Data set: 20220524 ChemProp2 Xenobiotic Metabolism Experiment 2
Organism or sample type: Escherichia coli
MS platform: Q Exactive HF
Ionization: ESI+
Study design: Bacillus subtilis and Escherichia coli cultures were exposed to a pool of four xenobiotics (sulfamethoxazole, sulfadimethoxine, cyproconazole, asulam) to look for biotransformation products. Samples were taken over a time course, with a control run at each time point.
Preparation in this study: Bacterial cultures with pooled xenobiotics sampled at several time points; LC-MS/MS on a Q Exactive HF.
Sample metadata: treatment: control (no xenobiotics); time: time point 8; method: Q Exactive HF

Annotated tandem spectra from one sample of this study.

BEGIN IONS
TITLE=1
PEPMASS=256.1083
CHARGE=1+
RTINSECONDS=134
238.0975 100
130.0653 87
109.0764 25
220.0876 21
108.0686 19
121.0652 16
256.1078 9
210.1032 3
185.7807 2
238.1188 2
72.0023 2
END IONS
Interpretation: C14H14N3O2+; most likely C14H13N3O2 as [M+H]+. No structure assigned.
Assigned peaks: 256.1078: C14H14N3O2+ (precursor) | 238.0975: C14H12N3O+ | 220.0876: C14H10N3+ | 130.0653: C9H8N+ | 121.0652: C8H9O+ | 109.0764: C6H9N2+ | 108.0686: C6H8N2+•

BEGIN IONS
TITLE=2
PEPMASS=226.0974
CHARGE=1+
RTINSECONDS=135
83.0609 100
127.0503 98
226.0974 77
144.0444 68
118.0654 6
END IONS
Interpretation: C13H12N3O+; most likely C13H11N3O as [M+H]+. No structure assigned. Likely class: Indoles and derivatives.
Assigned peaks: 226.0974: C13H12N3O+ (precursor) | 144.0444: C9H6NO+ | 118.0654: C8H8N+ | 83.0609: C4H7N2+
Ranked candidates for C13H11N3O [M+H]+: 1H-indol-3-yl-(1-methylimidazol-2-yl)methanone, Cn1ccnc1C(=O)c1c[nH]c2ccccc12: 0.15 | Cc1c[nH]c(C(=O)c2c[nH]c3ccccc23)n1 (in silico): 0.03 | other: 0.82

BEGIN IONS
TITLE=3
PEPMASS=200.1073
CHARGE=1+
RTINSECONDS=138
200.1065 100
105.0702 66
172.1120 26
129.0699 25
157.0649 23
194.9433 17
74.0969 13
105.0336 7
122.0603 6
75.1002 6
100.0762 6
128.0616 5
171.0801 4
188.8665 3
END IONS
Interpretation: Ion formula C13H14NO+; adduct and structure open.
Assigned peaks: 200.1065: C13H14NO+ (precursor) | 172.1120: C12H14N+ | 171.0801: C12H11O+ | 157.0649: C11H9O+ | 129.0699: C10H9+ | 122.0603: C7H8NO+ | 105.0702: C8H9+ | 105.0336: C7H5O+ | 100.0762: C5H10NO+
Ranked candidates for C13H13NO [M+H]+: 3-Phenyl-1-(pyrrol-1-yl)propan-1-one, O=C(CCc1ccccc1)n1cccc1: 0.05 | 1-(2-phenylethyl)pyrrole-2-carbaldehyde, O=Cc1cccn1CCc1ccccc1: 0.05 | other: 0.90
